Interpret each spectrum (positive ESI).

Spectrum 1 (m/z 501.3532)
DOMINANT (>30%): 84.0449 [C4H6NO+] / 102.0553 [C4H8NO2+]
INTERMEDIATE (5-30%): 59.9730 / 63.8987 / 95.1034 / 132.1023 [C6H14NO2+] / 150.9614 / 240.2316 [C15H30NO+] / 303.3222 / 306.9502 / 328.6714
Result: Likely formula C26H48N2O7 ([M+H]+, ion C26H49N2O7+). (p = 0.95). Eluted at 5.7 min.

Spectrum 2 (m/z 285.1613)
DOMINANT (>30%): 57.0706 [C4H9+] / 173.0361 [C7H10O3P+] / 229.0984 [C11H18O3P+ (C4H8 lost)]
INTERMEDIATE (5-30%): 95.0493 / 147.1166 [C11H15+] / 149.0182
MINOR (<5%): 80.9482 / 91.0553 / 105.8980 / 251.7307 / 273.0822
Result: Likely formula C15H25O3P ([M+H]+, ion C15H26O3P+). Likely class: Benzene and substituted derivatives. (p = 0.96). Eluted at 5.7 min.
Ranked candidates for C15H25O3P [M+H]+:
(2,4-ditert-butylphenoxy)-methylphosphinic acid, CC(C)(C)c1ccc(OP(C)(=O)O)c(C(C)(C)C)c1: 32%
(2,4-ditert-butylphenyl) methyl hydrogen phosphite, COP(O)Oc1ccc(C(C)(C)C)cc1C(C)(C)C: 18%
something else: 50%

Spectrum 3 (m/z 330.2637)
DOMINANT (>30%): 60.0450 [C2H6NO+] / 106.0501 [C3H8NO3+]
INTERMEDIATE (5-30%): 57.0705 [C4H9+] / 71.0860 [C5H11+] / 81.0703 [C6H9+] / 83.0858 [C6H11+] / 88.0398 [C3H6NO2+] / 95.0861 [C7H11+]
MINOR (<5%): 88.0762 [C4H10NO+] / 164.1666 / 205.2193 / 271.9529
Result: Likely formula C18H35NO4 ([M+H]+, ion C18H36NO4+). Likely class: Carboxylic acids and derivatives. (p = 0.98). Eluted at 5.7 min.

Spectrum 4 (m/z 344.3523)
DOMINANT (>30%): 106.0865 / 344.3526 [precursor]
INTERMEDIATE (5-30%): 57.0706 [C4H9+] / 70.0657 / 71.0861 [C5H11+] / 74.0606 / 85.1017 [C6H13+] / 88.0760 / 280.8001
MINOR (<5%): 53.0657 / 69.0658 / 139.9645 / 261.2979 / 279.2400
Result: Ion formula C21H46NO2+; adduct and structure open. (p = 1.00). Eluted at 5.7 min.

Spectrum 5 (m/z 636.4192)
DOMINANT (>30%): 218.1493 [C9H20N3O3+] / 410.2502 / 523.3352 [C26H48N2NaO7+] / 636.4197 [precursor]
INTERMEDIATE (5-30%): 109.0583 / 154.0853 [C8H12NO2+] / 218.1761 [C11H24NO3+] / 267.1671 [C12H24N2NaO3+] / 303.3245 / 334.0753 / 342.2786 [C23H36NO+] / 364.2372 / 392.2397 / 579.0215
Result: Likely formula C32H59N3O8 ([M+Na]+, ion C32H59N3NaO8+). (p = 0.94). Eluted at 5.7 min.

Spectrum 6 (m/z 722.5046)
DOMINANT (>30%): 71.0862 [C5H11+] / 89.0601 [C4H9O2+] / 133.0862 [C6H13O3+] / 219.9566 [CH2NO12+]
INTERMEDIATE (5-30%): 57.0706 [C4H9+] / 73.0652 [C4H9O+] / 85.1017 [C6H13+] / 87.0444 [C4H7O2+] / 121.0649 [C8H9O+] / 131.0695 [C6H11O3+] / 147.0803 [C10H11O+] / 149.0965 [C10H13O+] / 247.2054 [C17H27O+] / 291.2313 [C19H31O2+]
Result: Ion formula C37H72NO12+; adduct and structure open. Likely class: Phenol ethers. (p = 0.98). Eluted at 5.8 min.

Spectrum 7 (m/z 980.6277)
DOMINANT (>30%): 86.0968 [C5H12N+]
INTERMEDIATE (5-30%): 84.0448 [C4H6NO+] / 102.0551 [C4H8NO2+] / 130.0497 [C5H8NO3+] / 199.1801 [C11H23N2O+] / 201.1225 / 219.0086 / 219.0355 / 227.1752 [C12H23N2O2+] / 300.1537 / 324.2162 [C18H30NO4+] / 342.2275 [C18H32NO5+] / 413.2381 / 526.3182
Result: Likely formula C49H85N7O13 ([M+H]+, ion C49H86N7O13+). Likely class: Peptidomimetics. (p = 0.95). Eluted at 6.0 min.
Ranked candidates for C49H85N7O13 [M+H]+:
CC(C)CCCCCCCC1CC(=O)NC(CCC(=O)O)C(=O)NC(CC(C)C)C(=O)NC(CC(C)C)C(=O)NC(C)C(=O)NC(CC(=O)O)C(=O)NC(CC(C)C)C(=O)NC(CC(C)C)C(=O)O1 (in silico): 7%
CCC(C)CCCCCCC1CC(=O)NC(CCC(=O)O)C(=O)NC(CC(C)C)C(=O)NC(CC(C)C)C(=O)NC(C)C(=O)NC(CC(=O)O)C(=O)NC(CC(C)C)C(=O)NC(CC(C)C)C(=O)O1 (in silico): 3%
something else: 90%

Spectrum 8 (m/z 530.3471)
DOMINANT (>30%): 74.0969 / 133.1012 [C10H13+] / 149.0962 [C10H13O+]
INTERMEDIATE (5-30%): 57.0707 [C4H9+] / 85.0651 [C5H9O+] / 91.0544 [C7H7+] / 104.1073 / 111.0802 [C7H11O+] / 125.0962 [C8H13O+] / 147.0803 [C10H11O+] / 153.0917 [C9H13O2+] / 171.1011 [C9H15O3+] / 189.1113 [C9H17O4+] / 303.3198
Result: Ion formula C31H48NO6+; adduct and structure open. Likely class: Benzene and substituted derivatives. (p = 0.97). Eluted at 6.0 min.

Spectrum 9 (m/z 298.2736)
DOMINANT (>30%): 55.0549 [C4H7+] / 57.0705 [C4H9+] / 69.0705 [C5H9+] / 74.0970 / 81.0705 [C6H9+] / 83.0860 [C6H11+]
INTERMEDIATE (5-30%): 67.0550 [C5H7+] / 71.0861 [C5H11+] / 74.0605 / 93.0702 [C7H9+] / 95.0860 [C7H11+] / 97.1014 [C7H13+] / 109.1012 [C8H13+] / 110.0967
Result: Ion formula C18H36NO2+; adduct and structure open. (p = 1.00). Eluted at 6.0 min.

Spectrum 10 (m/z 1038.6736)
DOMINANT (>30%): 86.0969 [C5H12N+]
INTERMEDIATE (5-30%): 84.0447 [C4H6NO+] / 102.0554 [C4H8NO2+] / 154.1590 [C10H20N+] / 199.1802 [C11H23N2O+] / 201.1239 [C9H17N2O3+] / 215.1389 [C10H19N2O3+] / 217.0816 [C8H13N2O5+] / 227.1750 [C12H23N2O2+] / 303.3182 / 330.1645 / 352.2482 [C20H34NO4+] / 370.2571 [C16H32N7O3+] / 443.2482
Result: Likely formula C52H91N7O14 ([M+H]+, ion C52H92N7O14+). Likely class: Peptidomimetics. (p = 0.92). Eluted at 6.1 min.

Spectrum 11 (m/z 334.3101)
DOMINANT (>30%): 67.0547 [C5H7+] / 81.0704 [C6H9+] / 95.0859 [C7H11+] / 109.1014 [C8H13+] / 121.1014 [C9H13+] / 123.1169 [C9H15+] / 317.2823
INTERMEDIATE (5-30%): 69.0704 [C5H9+] / 83.0858 [C6H11+] / 93.0703 [C7H9+] / 107.0855 [C8H11+] / 135.1166 [C10H15+] / 137.1322 [C10H17+] / 149.1322 [C11H17+]
Result: Ion formula C22H40NO+; adduct and structure open. Likely class: Fatty Acyls. (p = 1.00). Eluted at 6.4 min.

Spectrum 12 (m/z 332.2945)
DOMINANT (>30%): 57.0705 [C4H9+] / 164.1067 [C10H14NO+] / 332.2934 [precursor]
INTERMEDIATE (5-30%): 71.0859 [C5H11+] / 80.9483 / 85.1016 [C6H13+] / 90.9780 / 91.0544 [C7H7+] / 122.0603 [C7H8NO+] / 146.0964 [C10H12N+] / 163.0536 / 224.8830
Result: Likely formula C22H37NO ([M+H]+, ion C22H38NO+). (p = 0.89). Eluted at 6.4 min.
Ranked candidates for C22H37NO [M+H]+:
N-dodecyl-4-propan-2-ylbenzamide, CCCCCCCCCCCCNC(=O)c1ccc(C(C)C)cc1: 8%
CCCCCCCCCCCCNC(=O)c1ccc(CCC)cc1 (in silico): 5%
something else: 87%

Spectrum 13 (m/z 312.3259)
DOMINANT (>30%): 312.3256 [precursor]
INTERMEDIATE (5-30%): 57.0704 [C4H9+] / 74.0970 [C4H12N+] / 256.2628 [C16H34NO+ (C4H8 lost)] / 270.2784 [C17H36NO+ (C3H6 lost)]
MINOR (<5%): 71.0861 [C5H11+] / 85.9844 / 88.0760 [C4H10NO+] / 96.9109 / 107.9865 / 130.1225 [C7H16NO+] / 192.9642 / 251.0715 / 303.3188
Result: Likely formula C20H41NO ([M+H]+, ion C20H42NO+). (p = 0.72). Eluted at 6.6 min.
Ranked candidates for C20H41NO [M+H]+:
N,N-diethylhexadecanamide, CCCCCCCCCCCCCCCC(=O)N(CC)CC: 8%
N,N-dibutyldodecanamide, CCCCCCCCCCCC(=O)N(CCCC)CCCC: 5%
N-propylheptadecanamide, CCCCCCCCCCCCCCCCC(=O)NCCC: 5%
N-butylhexadecanamide, CCCCCCCCCCCCCCCC(=O)NCCCC: 5%
something else: 77%

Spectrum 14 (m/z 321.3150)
DOMINANT (>30%): 55.0549 [C4H7+] / 57.0705 [C4H9+] / 67.0548 [C5H7+] / 69.0704 [C5H9+] / 81.0704 [C6H9+] / 83.0860 [C6H11+] / 95.0859 [C7H11+] / 97.1015 [C7H13+] / 109.1014 [C8H13+] / 321.3149 [precursor]
INTERMEDIATE (5-30%): 71.0861 [C5H11+] / 111.1170 [C8H15+] / 123.1170 [C9H15+] / 303.3038 [C22H39+ (H2O lost)]
Result: Ion formula C22H41O+; adduct and structure open. Likely class: Fatty Acyls. (p = 1.00). Eluted at 6.9 min.

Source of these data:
Species: Bacillus subtilis
Instrument: Q Exactive HF
Preparation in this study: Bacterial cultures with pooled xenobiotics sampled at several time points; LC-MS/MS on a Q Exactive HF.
Method: Q Exactive HF
Time: time point 2
Data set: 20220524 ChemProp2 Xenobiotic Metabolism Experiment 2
